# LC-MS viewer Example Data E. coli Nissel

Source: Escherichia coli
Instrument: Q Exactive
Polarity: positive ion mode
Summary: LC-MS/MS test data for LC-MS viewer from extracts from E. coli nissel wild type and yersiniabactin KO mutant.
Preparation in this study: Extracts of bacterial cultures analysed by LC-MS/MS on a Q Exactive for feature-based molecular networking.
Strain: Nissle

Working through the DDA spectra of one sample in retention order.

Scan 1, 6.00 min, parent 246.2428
strong (>30%): 228.2323 [C14H30NO+] 246.2428 [precursor]
medium (5-30%): 83.0856 [C6H11+] 97.1012 [C7H13+] 111.1168 [C8H15+]
C14H32NO2+; most likely C14H31NO2 as [M+H]+. No structure assigned.
Ranked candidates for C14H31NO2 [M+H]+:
  12-(2-hydroxyethylamino)dodecan-1-ol, OCCCCCCCCCCCCNCCO (0.43)
  14-(hydroxyamino)tetradecan-1-ol, OCCCCCCCCCCCCCCNO (0.14)
  not listed (0.43)

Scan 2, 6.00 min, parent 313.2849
strong (>30%): 128.1433 [C8H18N+]
medium (5-30%): 168.1383 [C10H18NO+] 185.1646 [C10H21N2O+] 190.0321 295.0570 313.2858 [precursor]
weak (<5%): 186.1492 [C10H20NO2+]
Ion formula C18H37N2O2+; adduct and structure open.

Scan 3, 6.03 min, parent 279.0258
strong (>30%): 203.0272 [C10H7N2OS+] 279.0257 [precursor]
medium (5-30%): 234.0042 [C11H8NOS2+] 251.0307 [C11H11N2OS2+] 261.9991 [C12H8NO2S2+]
C12H11N2O2S2+; most likely C12H10N2O2S2 as [M+H]+. No structure assigned.
Ranked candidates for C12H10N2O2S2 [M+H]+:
  Oc1ccccc1-c1nc(C2=NC(O)CS2)cs1 (in silico) (0.15)
  not listed (0.85)

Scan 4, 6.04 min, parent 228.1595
strong (>30%): 154.0863 [C8H12NO2+] 228.1596 [precursor]
medium (5-30%): 86.0966 [C5H12N+] 141.0910 [C8H13O2+] 172.0969 [C8H14NO3+] 182.1538 [C11H20NO+] 200.1643 [C11H22NO2+]
weak (<5%): 84.0809 [C5H10N+] 85.0886 97.0649 [C6H9O+] 99.0805 [C6H11O+] 112.0759 [C6H10NO+] 114.0550 [C5H8NO2+] 126.0915 [C7H12NO+] 128.9505 144.1018 [C7H14NO2+] 163.9401 181.9510 210.1493 [C12H20NO2+]
Ion formula C12H22NO3+; adduct and structure open.

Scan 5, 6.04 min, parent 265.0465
strong (>30%): 100.0216 [C4H6NS+] 180.0477 [C9H10NOS+] 265.0465 [precursor]
medium (5-30%): 86.0061 [C3H4NS+] 99.0137 112.0215 [C5H6NS+] 137.0057 [C7H5OS+] 146.0091 [C5H8NS2+] 163.0216 [C9H7OS+] 178.0319 [C9H8NOS+] 190.0316 [C10H8NOS+] 207.1352
weak (<5%): 91.8653 123.0418 205.0834 207.1002 244.7746
Ion formula C12H13N2OS2+; adduct and structure open.

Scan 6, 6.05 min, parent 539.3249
strong (>30%): 86.0965 [C5H12N+] 120.0808 [C8H10N+] 233.1648 [C14H21N2O+] 261.1599 [C15H21N2O2+] 279.1699 [C15H23N2O3+]
medium (5-30%): 166.0862 [C9H12NO2+] 199.1810 [C11H23N2O+] 227.1748 [C12H23N2O2+] 351.9412 374.2432 [C21H32N3O3+]
weak (<5%): 369.9519
C30H43N4O5+; most likely C30H42N4O5 as [M+H]+. No structure assigned. Likely class: Polypeptides.

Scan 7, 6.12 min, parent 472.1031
strong (>30%): 190.0321 [C10H8NOS+] 337.0676 [C15H17N2O3S2+] 472.1031 [precursor]
medium (5-30%): 120.0809 [C8H10N+] 172.0425 [C7H10NO2S+] 173.0704 [C10H9N2O+] 184.0427 [C8H10NO2S+] 207.0585 [C10H11N2OS+] 351.0823 [C16H19N2O3S2+] 355.0779 [C15H19N2O4S2+]
weak (<5%): 224.0203 [C10H10NOS2+] 325.0685 [C14H17N2O3S2+]
C19H26N3O5S3+; most likely C19H25N3O5S3 as [M+H]+. No structure assigned.

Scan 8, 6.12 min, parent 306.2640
strong (>30%): 122.0812 [C4H12NO3+] 306.2639 [precursor]
medium (5-30%): 83.0857 [C6H11+] 97.1012 [C7H13+] 111.1168 [C8H15+]
weak (<5%): 86.0602 [C4H8NO+]
Tentative composition C16H36NO4+.

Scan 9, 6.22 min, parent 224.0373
strong (>30%): 206.0270 [C10H8NO2S+]
medium (5-30%): 120.0444 [C7H6NO+] 178.0320 [C9H8NOS+] 224.0376 [precursor]
C10H10NO3S+; most likely C10H9NO3S as [M+H]+. No structure assigned.
Ranked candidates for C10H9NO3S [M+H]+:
  Dihydroaeruginoic acid, O=C(O)C1CSC(c2ccccc2O)=N1 (0.13)
  not listed (0.87)

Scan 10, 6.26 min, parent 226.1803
strong (>30%): 163.1482 [C12H19+] 180.1748 [C12H22N+] 226.1804 [precursor]
medium (5-30%): 81.0701 [C6H9+] 83.0857 [C6H11+] 93.0699 [C7H9+] 95.0856 [C7H11+] 97.0649 [C6H9O+] 97.1013 [C7H13+] 107.0856 [C8H11+] 111.0804 [C7H11O+] 120.0445 121.1012 [C9H13+] 124.1121 [C8H14N+] 138.1277 [C9H16N+] 173.1327 [C13H17+] 178.0323 181.1587 [C12H21O+] 198.1852 208.0228 208.0426 208.1694 [C13H22NO+]
weak (<5%): 79.0544 [C6H7+] 84.9599 100.0757 [C5H10NO+] 110.0965 [C7H12N+] 114.0913 [C6H12NO+] 162.0075
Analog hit: Brassylic acid | O=C(O)CCCCCCCCCCCC(=O)O | [M+H-H2O]+ | delta -0.9840 | +HN -O. That gives C13H24NO2+. The scaffold is a hypothesis.

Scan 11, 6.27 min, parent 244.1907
strong (>30%): 226.1803 [C13H24NO2+]
medium (5-30%): 81.0701 [C6H9+] 83.0857 [C6H11+] 95.0856 [C7H11+] 107.0856 [C8H11+] 121.1012 [C9H13+] 163.1482 [C12H19+] 180.1747 [C12H22N+] 181.1587 [C12H21O+] 198.1852 [C12H24NO+] 208.1697 [C13H22NO+]
weak (<5%): 97.1012 [C7H13+] 173.1326 [C13H17+]
C13H26NO3+; most likely C13H25NO3 as [M+H]+. No structure assigned.
Ranked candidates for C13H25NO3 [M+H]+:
  13-amino-13-oxotridecanoic acid, NC(=O)CCCCCCCCCCCC(=O)O (in silico) (0.21)
  not listed (0.79)

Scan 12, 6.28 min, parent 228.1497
strong (>30%): 184.1122 [C13H14N+] 228.1497 [precursor]
medium (5-30%): 129.0699 [C10H9+]
weak (<5%): 128.9508 163.9403 167.0855 [C13H11+] 181.9516 211.1228 [C14H15N2+]
Tentative composition C14H18N3+.
Ranked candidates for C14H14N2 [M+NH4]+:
  CC(C#N)C1CCC(C#N)c2ccccc21 (0.23)
  not listed (0.77)

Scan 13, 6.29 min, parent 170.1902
strong (>30%): 170.1904 [precursor]
medium (5-30%): 83.0857 [C6H11+] 97.1013 [C7H13+] 110.0682
weak (<5%): 80.8920 82.0732 85.1015 [C6H13+] 87.9560 91.9045 109.0650 110.9085 111.1170 [C8H15+] 112.0471 124.0838 146.9822
Ion formula C11H24N+; adduct and structure open.

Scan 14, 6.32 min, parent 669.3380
strong (>30%): 159.0918 [C10H11N2+]
medium (5-30%): 120.0807 [C8H10N+] 132.0807 [C9H10N+] 187.0870 [C11H11N2O+] 244.1087 [C13H14N3O2+] 279.1708 [C15H23N2O3+] 391.1769 [C22H23N4O3+]
weak (<5%): 130.0652 [C9H8N+] 289.1330 [C19H17N2O+] 306.1611 [C19H20N3O+] 538.2448 [C31H32N5O4+]
C37H45N6O6+; most likely C37H44N6O6 as [M+H]+. No structure assigned.

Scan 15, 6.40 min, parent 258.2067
strong (>30%): 194.1903 [C13H24N+] 212.2009 [C13H26NO+] 258.2064 [precursor]
medium (5-30%): 79.0545 [C6H7+] 81.0700 [C6H9+] 83.0857 [C6H11+] 93.0699 [C7H9+] 95.0855 [C7H11+] 96.0808 [C6H10N+] 97.1012 [C7H13+] 100.0393 [C4H6NO2+] 107.0855 [C8H11+] 109.1013 [C8H13+] 114.0550 [C5H8NO2+] 121.1012 [C9H13+] 135.1168 [C10H15+] 177.1637 [C13H21+] 195.1749 [C13H23O+] 240.1962 [C14H26NO2+]
C14H28NO3+; most likely C14H27NO3 as [M+H]+. No structure assigned.
Ranked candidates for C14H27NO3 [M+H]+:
  2-amino-3-oxotetradecanoic acid, CCCCCCCCCCCC(=O)C(N)C(=O)O (0.13)
  not listed (0.87)

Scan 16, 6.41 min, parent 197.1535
strong (>30%): 81.0700 [C6H9+] 95.0855 [C7H11+] 137.1324 [C10H17+] 161.1325 [C12H17+] 179.1430 [C12H19O+]
medium (5-30%): 79.0545 [C6H7+] 83.0857 [C6H11+] 91.0542 [C7H7+] 93.0699 [C7H9+] 105.0699 [C8H9+] 107.0853 [C8H11+] 109.1011 [C8H13+] 119.0855 [C9H11+] 121.1011 [C9H13+] 123.0802 [C8H11O+] 133.1012 [C10H13+] 135.1167 [C10H15+] 154.0750 155.0379 173.0486 197.1533 [precursor]
weak (<5%): 97.0648 [C6H9O+] 137.0967 [C9H13O+] 151.1479 [C11H19+]
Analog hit: 3-hydroxy-4-decenoic acid | CCCCCC=CC(O)CC(=O)O | [M+H-H2O]+ | delta +28.0313 | +C2H4. That gives C12H21O2+. Probably C2H4 more (chain two carbons longer, or two methyls); the site is not known. The link is tentative.

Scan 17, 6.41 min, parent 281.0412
strong (>30%): 116.0164 [C4H6NOS+] 190.0320 [C10H8NOS+] 281.0413 [precursor]
medium (5-30%): 128.0163 [C5H6NOS+] 154.0318 [C7H8NOS+] 162.0042 [C5H8NOS2+] 178.0317 [C9H8NOS+]
weak (<5%): 88.0214 [C3H6NS+] 100.0213 [C4H6NS+] 207.0585 [C10H11N2OS+] 223.0943
C12H13N2O2S2+; most likely C12H12N2O2S2 as [M+H]+. No structure assigned.

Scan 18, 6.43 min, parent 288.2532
strong (>30%): 144.1019 [C7H14NO2+] 288.2533 [precursor]
medium (5-30%): 81.0701 [C6H9+] 83.0857 [C6H11+] 88.0757 [C4H10NO+] 95.0856 [C7H11+] 106.0863 [C4H12NO2+] 109.1013 [C8H13+] 118.0862 [C5H12NO2+] 183.1744 [C12H23O+] 270.2430 [C16H32NO2+]
weak (<5%): 84.0808 [C5H10N+] 86.0602 [C4H8NO+] 97.1011 [C7H13+] 104.0708 [C4H10NO2+] 116.0709 [C5H10NO2+] 123.1166 [C9H15+] 149.1323 [C11H17+] 226.2170 [C14H28NO+] 253.1801
Ion formula C16H34NO3+; adduct and structure open.

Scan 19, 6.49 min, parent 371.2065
strong (>30%): 147.0804 [C10H11O+]
medium (5-30%): 81.0701 [C6H9+] 85.0648 [C5H9O+] 109.0649 [C7H9O+] 111.0804 [C7H11O+] 123.0415 123.0807 [C8H11O+] 127.0752 [C7H11O2+] 153.0912 [C9H13O2+] 171.1018 [C9H15O3+] 209.0784
weak (<5%): 85.0286 [C4H5O2+] 97.0648 [C6H9O+] 117.0544 [C5H9O3+] 165.0906 [C10H13O2+]
C19H31O7+; most likely C19H30O7 as [M+H]+. No structure assigned.

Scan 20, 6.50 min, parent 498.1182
strong (>30%): 190.0324 [C10H8NOS+] 293.0411 [C13H13N2O2S2+] 311.0519 [C13H15N2O3S2+]
medium (5-30%): 142.0685 [C7H12NS+] 178.0322 [C9H8NOS+] 188.0739 [C8H14NO2S+] 222.0040 [C10H8NOS2+] 224.0190 [C10H10NOS2+] 265.0454 [C12H13N2OS2+] 275.0308 [C13H11N2OS2+] 276.0151 277.0634 [C13H13N2O3S+] 293.0945 [C14H17N2O3S+] 480.1095 [C21H26N3O4S3+]
weak (<5%): 99.0434 [C5H7O2+] 112.0215 [C5H6NS+] 150.1690 216.0708 475.2805 498.1170 [precursor]
C21H28N3O5S3+; most likely C21H27N3O5S3 as [M+H]+. No structure assigned.
